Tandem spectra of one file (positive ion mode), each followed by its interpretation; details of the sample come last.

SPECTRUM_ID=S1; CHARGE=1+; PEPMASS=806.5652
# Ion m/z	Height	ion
184.0735	100	C5H15NO4P+
806.5717	28	C46H81NO8P+ (precursor)
185.0742	6
END
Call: [M+H]+ of PC 38:6, C46H80NO8P (rule-based lipid annotation). Eluted at 9.6 min.

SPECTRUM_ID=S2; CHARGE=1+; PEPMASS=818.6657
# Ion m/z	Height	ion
184.0743	100	C5H15NO4P+
656.6207	61	C40H82NO5+ (loss of C6H11O3P)
657.6201	33	C44H81O3+ (loss of C2H12NO5P)
638.6078	25	C40H80NO4+ (loss of C6H13O4P)
815.6277	19
816.6271	18
816.6041	17
254.2480	13	C16H32NO+
818.6547	12
196.0696	11
816.5367	11
268.2643	11	C17H34NO+
639.6210	11
282.2846	10
236.2417	9
283.2979	9	C19H39O+
168.0819	8	C12H10N+
632.5528	8
END
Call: phosphatidylcholine; PC 38:0; C46H92NO8P; [M+H]+. Eluted at 10.6 min.

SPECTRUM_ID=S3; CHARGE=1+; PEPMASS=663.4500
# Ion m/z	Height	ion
495.2638	100	C30H40O4P+ (loss of C12H24)
663.4484	74	C42H64O4P+ (precursor)
439.2012	56	C26H32O4P+
496.2638	49
383.1383	46	C22H24O4P+
607.3892	44	C38H56O4P+ (loss of C4H8)
440.2032	26
551.3268	18	C34H48O4P+ (loss of C8H16)
552.3270	16
384.1426	9
363.1694	9
608.3904	9
441.2087	9
609.3792	7
307.1117	7
497.2586	6
553.3306	5
END
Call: Neutral formula C42H63O4P ([M+H]+); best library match Tris(2,4-di-tert-butylphenyl)phosphate, SMILES CC(C)(C)c1cc(C(C)(C)C)ccc1OP(=O)(Oc1ccc(C(C)(C)C)cc1C(C)(C)C)Oc1ccc(C(C)(C)C)cc1C(C)(C)C. Eluted at 12.8 min.

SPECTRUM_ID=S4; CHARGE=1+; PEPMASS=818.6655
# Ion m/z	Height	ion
184.0746	100
656.6179	42	C40H82NO5+ (loss of C6H11O3P)
638.6147	40
657.6234	30	C44H81O3+ (loss of C2H12NO5P)
816.6442	19
254.2474	15	C16H32NO+
268.2583	14
816.5615	13
185.0788	10
677.2652	8
168.0773	8
658.6119	7
706.9877	7
120.8378	7
237.2428	7
318.3010	7	C18H40NO3+
800.6431	7
269.1526	7
END
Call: Fragments are those of a phosphatidylcholine. Mass fits PC 38:0, C46H92NO8P, as [M+H]+. Eluted at 10.6 min.

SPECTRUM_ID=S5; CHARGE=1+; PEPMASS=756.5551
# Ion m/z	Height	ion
184.0737	100	C5H15NO4P+
756.5529	15	C42H79NO8P+ (precursor)
754.5714	11
185.0821	9	C9H13O4+
337.1014	9
594.4942	9
445.3212	8
589.3073	7
276.2181	7	C14H30NO4+
752.5648	7
138.0546	7	C7H8NO2+
165.0836	6
211.1245	6
740.5460	6
575.4944	5
752.6083	5
168.0800	5
752.5069	5
END
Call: PC 34:3, C42H78NO8P, [M+H]+; phosphatidylcholine by its class-specific fragments. Eluted at 10.0 min.

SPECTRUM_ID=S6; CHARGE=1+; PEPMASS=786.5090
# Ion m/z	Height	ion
786.5126	100	C45H73NO8P+ (precursor)
184.0730	48	C5H15NO4P+
300.1588	21
726.4963	20
727.4927	20
783.5626	17
782.5749	16
346.1630	15
674.3850	10	C37H57NO8P+ (loss of C8H16)
666.4889	10	C38H69NO6P+ (loss of C7H4O2)
347.1650	10
615.3644	10
614.3636	10	C35H53NO6P+ (loss of C10H20O2)
328.1559	9	C19H22NO4+
752.5404	9
318.1711	9	C18H24NO4+
272.1636	8
442.2114	7
END
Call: Level 4: C45H73NO8P+. Eluted at 11.0 min.

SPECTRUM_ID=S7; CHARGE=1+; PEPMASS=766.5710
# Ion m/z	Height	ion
184.0748	100
766.5672	22	C44H81NO7P+ (precursor)
764.6337	12
168.0801	8
185.0743	8
764.5441	7
186.0726	6
764.4871	5
584.5047	5	C38H66NO3+ (loss of C6H15O4P)
266.1141	5	C10H21NO5P+
500.3972	5
627.5380	4	C41H71O4+ (loss of C3H10NO3P)
167.0702	4	C9H11O3+
238.0810	4
265.1101	4
END
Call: Level 3: PC O-36:5 | C44H80NO7P | [M+H]+. Eluted at 10.7 min.

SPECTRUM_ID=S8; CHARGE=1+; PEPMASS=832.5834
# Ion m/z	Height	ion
184.0737	100	C5H15NO4P+
832.5786	25	C48H83NO8P+ (precursor)
828.4922	8
523.3640	7
658.4023	6
185.0737	5
829.5305	5
505.2340	5	C27H38O7P+
652.4236	4
END
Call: Fragments are those of a phosphatidylcholine. Mass fits PC 40:7, C48H82NO8P, as [M+H]+. Eluted at 9.8 min.

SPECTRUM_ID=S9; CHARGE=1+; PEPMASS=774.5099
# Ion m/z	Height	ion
184.0725	100	C5H15NO4P+
774.5140	93	C44H73NO8P+ (precursor)
168.0812	28	C12H10N+
772.5067	21
277.1106	19
288.1642	19
714.4914	18
753.5634	15
334.1677	14	C18H24NO5+
316.1620	13
381.3372	13	C24H45O3+
259.0941	13	C8H20O7P+
602.3785	13	C31H57NO8P+ (loss of C13H16)
260.1664	11	C16H22NO2+
772.5973	10
542.3461	9
654.4825	9	C37H69NO6P+ (loss of C7H4O2)
351.1865	9
END
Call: [M+H]+ of PC 36:8, C44H72NO8P (rule-based lipid annotation). Eluted at 10.9 min.

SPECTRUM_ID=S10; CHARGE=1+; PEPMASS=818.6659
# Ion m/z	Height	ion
184.0734	100	C5H15NO4P+
656.6214	33	C40H82NO5+ (loss of C6H11O3P)
168.0793	17	C5H15NO3P+
124.9988	16	C2H6O4P+
282.2769	13
658.6190	12
185.0747	12
816.5762	9
254.2436	8
272.2605	8	C16H34NO2+
638.6086	8	C40H80NO4+ (loss of C6H13O4P)
657.6218	8
268.2643	7	C17H34NO+
816.5226	7
273.1885	7
391.1755	7
637.5225	7	C35H74O7P+ (loss of C11H19NO)
757.5566	6
END
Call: phosphatidylcholine; PC 38:0; C46H92NO8P; [M+H]+. Only the total of carbons and double bonds is known. Eluted at 9.9 min.

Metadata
Organism: Tunicata
Mass spectrometer: Bruker Maxis qTOF
Preparation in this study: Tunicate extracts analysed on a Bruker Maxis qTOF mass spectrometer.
This injection: method: Bruker Maxis qTOF; setting: South Africa marine collection; material: tunicate extract
Project: South African Tunicate Collection
Tags: Tunicates
